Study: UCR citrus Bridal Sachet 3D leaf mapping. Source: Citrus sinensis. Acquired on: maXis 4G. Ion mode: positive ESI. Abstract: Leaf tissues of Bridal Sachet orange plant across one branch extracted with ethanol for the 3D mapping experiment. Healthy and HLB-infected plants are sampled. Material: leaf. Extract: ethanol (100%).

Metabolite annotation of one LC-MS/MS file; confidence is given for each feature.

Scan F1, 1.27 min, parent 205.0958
188.0698:999[C11H10NO2+ (loss of NH3)] 146.0566:185 205.0940:121[C11H13N2O2+ precursor] 118.0640:65[C8H8N+ from *c1c[nH]c2ccccc12] 159.0891:52 189.0698:51 148.0367:49
Assignment: C11H12N2O2, seen as [M+H]+; assigned to Tryptophan, NC(Cc1c[nH]c2ccccc12)C(=O)O. Likely class: Indoles and derivatives. (p = 0.91).
Chance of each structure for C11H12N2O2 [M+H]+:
Tryptophan, NC(Cc1c[nH]c2ccccc12)C(=O)O (0.91)
none of these (0.09)

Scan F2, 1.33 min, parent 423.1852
423.1850:999[C16H32NaO11+ precursor] 220.0712:91 240.1505:88 225.1398:75 177.0514:68 261.1297:68[C10H22NaO6+ (loss of C6H10O5)] 309.0924:68 347.0181:65 249.0129:42
Assignment: Likely formula C16H32O11 ([M+Na]+, ion C16H32NaO11+). This ion alone may not settle the call. (p = 0.92)

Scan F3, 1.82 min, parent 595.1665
595.1685:999[C27H31O15+ precursor] 577.1554:679[C27H29O14+ (loss of H2O)] 457.1164:467[C16H25O15+ (loss of C11H6)] 325.0700:460[C18H13O6+] 295.0606:250[C17H11O5+] 578.1626:235 379.0847:219[C14H19O12+] 337.0743:210[C12H17O11+] 355.0808:185[C19H15O7+] 391.0761:182 499.1265:166[C25H23O11+ (loss of C2H8O4)] 475.1170:150 559.1425:147[C27H27O13+ (loss of 2 H2O)] 439.1045:131[C16H23O14+ (loss of C11H8O)] 541.1338:107[C27H25O12+ (loss of 3 H2O)] 409.0890:100 307.0604:91[C18H11O5+] 458.1092:82 529.1412:82 427.1024:74[C22H19O9+ (loss of C5H12O6)] 481.1138:73 476.1307:72 421.0954:70[C16H21O13+ (loss of C11H10O2)] 326.0726:66 333.0750:66 321.0749:65[C19H13O5+] 577.2148:64 392.0886:64 440.1124:64 560.1555:59 402.1036:58 445.0952:57 579.1580:57 415.2513:56 523.1265:56[C27H23O11+ (loss of H8O4)] 375.0821:51
Assignment: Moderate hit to Vicenin 2, O=c1cc(-c2ccc(O)cc2)oc2c(C3OC(CO)C(O)C(O)C3O)c(O)c(C3OC(CO)C(O)C(O)C3O)c(O)c12; C27H30O15 as [M+H]+. The formula is firmer than the structure.

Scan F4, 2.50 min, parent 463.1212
463.1239:999[C22H23O11+ precursor] 343.0829:159[C18H15O7+ (loss of C4H8O4)] 427.1041:154[C22H19O9+ (loss of 2 H2O)] 445.1133:147[C22H21O10+ (loss of H2O)] 313.0735:109[C10H17O11+ (loss of C12H6)] 314.0767:100 328.0596:53 367.0858:40 298.0490:38 344.0928:37 409.1095:31[C19H21O10+ (loss of C3H2O)] 327.0863:29[C18H15O6+ (loss of C4H8O5)] 325.0659:28 428.1029:28 311.0554:26[C17H11O6+ (loss of C5H12O5)] 373.0915:25[C19H17O8+ (loss of C3H6O3)] 446.1255:25 329.0741:24 265.0504:23[C16H9O4+ (loss of C6H14O7)] 332.0632:22 347.0341:20 203.0312:20[C11H7O4+] 240.0528:20 374.9301:19 381.0979:19[C21H17O7+ (loss of CH6O4)] 358.1639:18 164.9987:17 242.0598:17 433.7597:17 357.0912:16 127.0404:16 176.0112:16 256.1932:16 353.1017:16[C20H17O6+ (loss of C2H6O5)] 399.1100:16 189.0592:15
Assignment: Ion formula C22H23O11+; adduct and structure open. (p = 0.95)

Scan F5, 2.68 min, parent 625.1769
317.0665:999[C16H13O7+] 479.1263:177 318.0694:102 302.0415:97 480.1184:75 622.0352:60 325.1292:41
Assignment: C28H32O16, [M+H]+: isorhamnetin-3-O-rutinoside or an isomer (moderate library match). COc1cc(-c2oc3cc(O)cc(O)c3c(=O)c2OC2OC(COC3OC(C)C(O)C(O)C3O)C(O)C(O)C2O)ccc1O Could also be Isorhamnetin 3-O-neohesperidoside (COc1cc(-c2oc3cc(O)cc(O)c3c(=O)c2OC2OC(CO)C(O)C(O)C2OC2OC(C)C(O)C(O)C2O)ccc1O).

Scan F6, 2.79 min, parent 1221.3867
303.0866:999[C16H15O6+] 611.1974:342 449.1476:233 465.1381:193[C22H25O11+] 304.0895:190 345.0983:133 153.0170:92[C7H5O4+] 431.1373:90 177.0526:75[C10H9O3+] 450.1471:74 413.1288:72 612.1954:72 369.1033:67[C13H21O12+] 179.0321:63[C9H7O4+] 195.0305:57 263.0568:56 281.0641:53[C13H13O7+] 147.0624:51 758.2690:51 301.0679:49[C16H13O6+] 129.0510:48 595.1943:43 593.1897:40
Assignment: Ion formula C56H69O30+; adduct and structure open. (p = 1.00).
Chance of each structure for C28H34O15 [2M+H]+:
Hesperidin, COc1ccc(C2CC(=O)c3c(O)cc(OC4OC(COC5OC(C)C(O)C(O)C5O)C(O)C(O)C4O)cc3O2)cc1O (0.30)
Neohesperidin, COc1ccc(C2CC(=O)c3c(O)cc(OC4OC(CO)C(O)C(O)C4OC4OC(C)C(O)C(O)C4O)cc3O2)cc1O (0.15)
Clematin, COc1cc(C2CC(=O)c3c(O)cc(OC4OC(COC5OC(C)C(O)C(O)C5O)C(O)C(O)C4O)cc3O2)ccc1O (0.04)
none of these (0.51)

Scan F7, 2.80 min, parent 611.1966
303.0865:999[C16H15O6+] 465.1409:226[C22H25O11+ (loss of C6H10O4)] 304.0897:170 449.1449:155[C22H25O10+ (loss of C6H10O5)] 147.0629:134 153.0157:95 129.0521:93 85.0248:85 177.0509:76 431.1359:70 413.1245:59 345.0949:59[C18H17O7+] 281.0652:46 301.0724:45 466.1416:44
Assignment: Putatively Hesperidin (C28H34O15, [M+H]+): Oc1cc(OC2OC(COC3OC(C)C(O)C(O)C3O)C(O)C(O)C2O)cc2c1C(=O)CC(c1ccc(OC)c(O)c1)O2 Ambiguous: Neohesperidin (COc1ccc(C2CC(=O)c3c(O)cc(OC4OC(CO)C(O)C(O)C4OC4OC(C)C(O)C(O)C4O)cc3O2)cc1O) fits too.

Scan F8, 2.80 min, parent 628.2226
303.0883:999 449.1454:219 465.1407:203 301.0673:166[C16H13O6+] 153.0162:157[C7H5O4+] 177.0533:154[C10H9O3+] 476.1129:90 203.0285:85 331.1042:83 345.0889:81[C25H13O2+] 467.1649:78[C26H27O8+ (loss of C2H11NO7)] 86.0203:74 201.0137:74 211.0206:74 304.1036:74[C12H18NO8+] 304.0747:71 431.1291:69[C22H23O9+ (loss of C6H15NO6)] 171.0224:67 566.1229:67 611.1802:64 317.0424:62 377.0371:62 396.1089:62 404.1122:62 487.0855:62 332.0648:60 413.1294:60[C15H25O13+] 356.9808:58 431.1142:58[C18H23O12+ (loss of C10H15NO3)] 129.0555:55[C6H9O3+] 324.0169:55[C9H10NO12+] 93.0643:53 419.0805:53[C16H19O13+] 521.0959:53 205.0007:51 475.1179:51
Assignment: Ion formula C28H38NO15+; adduct and structure open. (p = 1.00)

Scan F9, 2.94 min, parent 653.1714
347.0759:999[C17H15O8+] 332.0547:207 348.0810:183 301.0362:99[C8H13O12+] 127.0352:50 145.0484:46[C6H9O4+] 317.0345:45 347.0248:40[C12H11O12+]
Assignment: Ion formula C29H33O17+; adduct and structure open. (p = 1.00)

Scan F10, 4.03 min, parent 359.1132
359.1125:999[C19H19O7+ precursor] 298.0853:161 326.0753:159 344.0905:152 301.0728:30 163.0697:23 346.0943:21 318.2554:16 227.0718:15 228.0442:15 327.0797:14 140.0591:13 299.7903:13 328.0836:13 330.0621:13 167.9434:12 349.1336:12 225.0528:12[C14H9O3+ (loss of C5H10O4)] 297.0359:12[C16H9O6+ (loss of C3H10O)] 136.0156:11 303.0119:11 141.0662:11 345.0925:10 155.0474:10[C11H7O+] 285.0822:10 299.0817:9 315.1026:9 241.1219:9[C16H17O2+ (loss of C3H2O5)] 241.0440:9 327.2749:8 343.0938:8 129.0680:8[C10H9+] 183.0048:8 184.0472:8 211.0740:8[C14H11O2+ (loss of C5H8O5)] 214.0973:8
Assignment: Likely formula C19H18O7 ([M+H]+, ion C19H19O7+). (p = 0.92).
Chance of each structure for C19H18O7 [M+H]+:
3'-Hydroxy-4',5',7,8-tetramethoxyflavone, COc1cc(-c2cc(=O)c3ccc(OC)c(OC)c3o2)cc(O)c1OC (0.04)
8-Hydroxy-5,7,3',4'-tetramethoxy-4-phenylcoumarin, COc1ccc(-c2cc(=O)oc3c(O)c(OC)cc(OC)c23)cc1OC (0.04)
Belamcandin, COc1ccc(-c2coc3cc(OC)c(OC)c(O)c3c2=O)cc1OC (0.03)
none of these (0.89)

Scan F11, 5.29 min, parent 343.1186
343.1184:999[C19H19O6+ precursor] 313.0714:219[C17H13O6+ (loss of C2H6)] 299.0913:54[C17H15O5+ (loss of C2H4O)] 297.0753:53[C17H13O5+ (loss of C2H6O)] 328.0930:53 285.0732:46[C16H13O5+ (loss of C3H6O)] 282.0875:43 327.0880:43[C18H15O6+ (loss of CH4)] 314.0745:40 309.0789:28 281.0809:25[C17H13O4+ (loss of C2H6O2)] 310.0790:22 311.0973:22 300.0940:17 329.0901:15 286.0814:12 254.0967:10 311.0611:9 153.0212:9 325.0732:9
Assignment: Level 3: C19H18O6 | [M+H]+ | Scutellarein tetramethyl ether or isomer | COc1ccc(-c2cc(=O)c3c(OC)c(OC)c(OC)cc3o2)cc1

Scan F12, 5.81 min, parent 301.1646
269.1388:999[C14H21O5+ (loss of CH4O)] 241.1452:755 163.0779:366 181.1226:232[C11H17O2+ (loss of C4H8O4)] 182.1297:147 285.1014:144 135.0803:141[C9H11O+ (loss of C6H14O5)] 290.0510:119 270.1370:113 170.9938:110 255.1213:103[C13H19O5+ (loss of C2H6O)] 209.1151:94[C12H17O3+ (loss of C3H8O3)] 238.9907:94 250.0492:94 165.0957:91 195.1149:88 206.0722:81 237.1141:75 162.0969:66 167.1055:66[C10H15O2+ (loss of C5H10O4)] 192.1165:66 242.1459:63 271.1438:63 242.1855:60 243.0145:60 299.2558:60 164.0771:56 283.1631:56 164.8737:53 191.1033:53 227.1300:53 296.8889:50 186.9797:47 107.0824:44 239.9567:44 271.0512:44
Assignment: Ion formula C15H25O6+; adduct and structure open. This ion alone may not settle the call. (p = 0.94)

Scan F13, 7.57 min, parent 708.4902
708.4913:999[C36H70NO12+ precursor] 233.1904:208 133.0837:173 277.2169:149[C18H29O2+] 89.0558:131 691.4635:123[C36H67O12+ (loss of NH3)] 177.1120:52 692.4612:43[C35H66NO12+ (loss of CH4)] 121.0620:40 165.0910:30 234.1937:25 147.0782:23 134.0830:23 87.0397:23 278.2207:20 149.0937:18 375.2005:17[C18H31O8+] 199.0980:14 221.1397:12 175.1075:12 259.2114:11 211.1351:10 309.1833:10[C21H25O2+] 321.2450:10 641.3674:10 243.1194:10 299.1906:10 391.1978:9[C18H31O9+] 507.2852:9 209.1202:9 121.0992:8[C9H13+] 171.0609:8
Assignment: Ion formula C36H70NO12+; adduct and structure open. (p = 0.98)

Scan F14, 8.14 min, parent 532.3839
532.3872:999[C28H54NO8+ precursor] 515.3577:420[C28H51O8+ (loss of NH3)] 516.3624:137 89.0564:106 403.2340:105[C20H35O8+ (loss of C8H19N)] 277.2212:85 133.0828:68 121.0624:67 404.2355:49 278.2226:36 177.1113:33 233.1878:31 147.0821:27 165.0923:27 361.6536:25 163.1095:24 517.3525:24 321.2498:24 177.0875:23 235.1374:22 530.8126:18 211.1220:17 409.2964:17 515.2834:17 178.1044:17
Assignment: Ion formula C28H54NO8+; adduct and structure open. Likely class: Benzene and substituted derivatives. (p = 1.00)

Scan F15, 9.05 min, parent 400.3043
271.1545:999[C14H23O5+ (loss of C8H19N)] 165.0898:333 383.2852:266 89.0559:194 121.0575:163 384.2914:155 209.1120:131 384.7404:127 236.9901:115 233.2244:99[C17H29+ (loss of C5H13NO5)] 272.1603:91 134.9922:87 215.0235:79 341.0451:79 260.9296:75 133.0854:71 306.9919:71 341.9390:67 400.3066:63[C22H42NO5+ precursor] 377.0422:55 150.0653:52 397.7627:52 361.0216:48
Assignment: Ion formula C22H42NO5+; adduct and structure open. (p = 0.95)

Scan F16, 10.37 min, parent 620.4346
620.4359:999[C32H62NO10+ precursor] 233.1881:253 603.4070:251[C32H59O10+ (loss of NH3)] 277.2154:168[C18H29O2+] 133.0823:132 604.4090:97 121.0611:92 165.0876:87 89.0562:84 278.2192:53 177.1077:50 259.2025:47[C18H27O+] 150.0947:38 147.0786:34[C10H11O+] 275.1972:34[C18H27O2+] 87.0436:33[C4H7O2+] 221.1367:32[C10H21O5+] 149.0938:28 145.0991:28[C11H13+] 321.2418:28[C20H33O3+] 150.0668:26 171.0646:25[C8H11O4+] 184.0959:24[C9H14NO3+] 492.2882:24 209.1159:22[C12H17O3+] 135.0838:20 119.0946:19 235.1191:19 148.0808:17 456.2692:17 178.1039:16 210.1218:16 348.1841:16 353.2065:16 471.3244:16 234.2010:15
Assignment: Ion formula C32H62NO10+; adduct and structure open. (p = 0.99)

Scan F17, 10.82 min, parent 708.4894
708.4888:999[C36H70NO12+ precursor] 277.2161:250[C18H29O2+] 233.1903:175 691.4633:167[C36H67O12+ (loss of NH3)] 133.0836:162 89.0560:127 234.1979:81 177.1101:72 147.0772:63 692.4564:57[C35H66NO12+ (loss of CH4)] 87.0406:53 121.0617:50 131.0655:46 209.1137:45 165.0911:41 321.2419:34[C20H33O3+] 235.1357:33 287.1536:31 641.3546:30 693.4680:29 279.1554:25[C16H23O4+] 497.3401:25 163.1120:21[C11H15O+] 175.0970:21[C8H15O4+] 275.2383:19[C19H31O+] 353.2124:19 207.1364:19[C13H19O2+] 132.0559:18 90.9734:17 149.1004:17 608.1773:17 115.0496:17 255.1709:16[C18H23O+] 155.0684:16[C8H11O3+] 159.1179:16 173.0979:16
Assignment: Ion formula C36H70NO12+; adduct and structure open. (p = 0.98)
